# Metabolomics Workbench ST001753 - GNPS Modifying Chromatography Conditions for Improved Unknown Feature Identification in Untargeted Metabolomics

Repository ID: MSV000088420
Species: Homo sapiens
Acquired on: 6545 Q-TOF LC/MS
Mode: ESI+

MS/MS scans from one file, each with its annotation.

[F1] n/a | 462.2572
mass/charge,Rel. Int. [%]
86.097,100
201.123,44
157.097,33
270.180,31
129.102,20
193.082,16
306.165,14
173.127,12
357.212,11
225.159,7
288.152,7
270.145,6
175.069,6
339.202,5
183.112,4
Likely formula C19H35N5O8 ([M+H]+, ion C19H36N5O8+). Confidence 0.99.
Peak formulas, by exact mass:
- 357.212 C16H29N4O5+ (C3H7NO3 lost)
- 306.165 C12H24N3O6+ (C7H12N2O2 lost)
- 270.180 C13H24N3O3+ (C6H12N2O5 lost)
- 270.145 C12H20N3O4+ (C7H16N2O4 lost)
- 225.159 C12H21N2O2+
- 201.123 C9H17N2O3+
- 193.082 C6H13N2O5+
- 183.112 C9H15N2O2+
- 157.097 C7H13N2O2+
- 129.102 C6H13N2O+
- 86.097 C5H12N+

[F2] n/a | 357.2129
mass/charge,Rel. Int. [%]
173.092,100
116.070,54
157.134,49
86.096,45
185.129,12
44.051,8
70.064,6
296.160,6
Likely formula C16H28N4O5 ([M+H]+, ion C16H29N4O5+). Confidence 0.98.
Peak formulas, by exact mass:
- 296.160 C14H22N3O4+ (C2H7NO lost)
- 185.129 C9H17N2O2+ (C7H12N2O3 lost)
- 173.092 C7H13N2O3+ (C9H16N2O2 lost)
- 157.134 C8H17N2O+
- 116.070 C5H10NO2+
- 86.096 C5H12N+
- 70.064 C4H8N+
Ranked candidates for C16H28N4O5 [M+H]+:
- CC(C)CC(NC(=O)C(C)N)C(=O)NCC(=O)N1CCCC1C(=O)O (in silico) (0.10)
- other (0.90)

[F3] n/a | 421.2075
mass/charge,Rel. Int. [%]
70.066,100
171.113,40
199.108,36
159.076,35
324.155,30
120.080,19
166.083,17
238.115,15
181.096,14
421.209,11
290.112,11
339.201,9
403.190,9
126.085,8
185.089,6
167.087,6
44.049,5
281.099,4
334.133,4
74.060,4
Likely formula C20H28N4O6 ([M+H]+, ion C20H29N4O6+). Confidence 0.96.
Peak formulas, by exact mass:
- 421.209 C20H29N4O6+ precursor
- 339.201 C16H27N4O4+ (C4H2O2 lost)
- 324.155 C15H22N3O5+ (C5H7NO lost)
- 290.112 C14H16N3O4+ (C6H13NO2 lost)
- 199.108 C9H15N2O3+
- 171.113 C8H15N2O2+
- 166.083 C4H12N3O4+
- 159.076 C6H11N2O3+
- 120.080 C8H10N+
- 74.060 C3H8NO+
- 70.066 C4H8N+
- 44.049 C2H6N+
Ranked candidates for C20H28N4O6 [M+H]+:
- CC(O)C(NC(=O)C1CCCN1)C(=O)NCC(=O)NC(Cc1ccccc1)C(=O)O (in silico) (0.22)
- other (0.78)

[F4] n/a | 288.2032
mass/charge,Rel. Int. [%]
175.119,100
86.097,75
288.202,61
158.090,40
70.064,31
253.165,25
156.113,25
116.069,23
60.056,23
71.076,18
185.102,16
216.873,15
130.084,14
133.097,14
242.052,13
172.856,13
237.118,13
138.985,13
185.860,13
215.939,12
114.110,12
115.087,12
Composition C12H26N5O3+; not identified further. Class: Carboxylic acids and derivatives. Confidence 0.98.
Peak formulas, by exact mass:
- 288.202 C12H26N5O3+ precursor
- 253.165 C12H21N4O2+ (H2O + NH3 lost)
- 185.102 C7H13N4O2+ (C5H13NO lost)
- 175.119 C6H15N4O2+ (C6H11NO lost)
- 156.113 C7H14N3O+ (C5H12N2O2 lost)
- 133.097 C5H13N2O2+ (C7H13N3O lost)
- 115.087 C5H11N2O+ (C7H15N3O2 lost)
- 86.097 C5H12N+
Ranked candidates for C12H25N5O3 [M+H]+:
- isoleucylarginine, CCC(C)C(N)C(=O)NC(CCCN=C(N)N)C(=O)O (0.22)
- LR dipeptide, CC(C)CC(N)C(=O)NC(CCCN=C(N)N)C(=O)O (0.21)
- other (0.57)

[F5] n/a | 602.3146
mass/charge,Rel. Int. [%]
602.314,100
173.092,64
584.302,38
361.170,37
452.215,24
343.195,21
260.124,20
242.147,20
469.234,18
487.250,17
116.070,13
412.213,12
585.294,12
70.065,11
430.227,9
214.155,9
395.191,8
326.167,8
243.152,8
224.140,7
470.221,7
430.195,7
Likely formula C25H43N7O10 ([M+H]+, ion C25H44N7O10+). Confidence 0.96.
Peak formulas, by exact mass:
- 602.314 C25H44N7O10+ precursor
- 584.302 C25H42N7O9+ (H2O lost)
- 487.250 C20H35N6O8+ (C5H9NO2 lost)
- 470.221 C15H32N7O10+ (C10H12 lost)
- 430.195 C22H28N3O6+ (C3H16N4O4 lost)
- 412.213 C13H30N7O8+ (C12H14O2 lost)
- 343.195 C14H31O9+
- 326.167 C10H24N5O7+
- 224.140 C11H18N3O2+
- 214.155 C10H20N3O2+
- 173.092 C7H13N2O3+
- 116.070 C5H10NO2+
- 70.065 C4H8N+
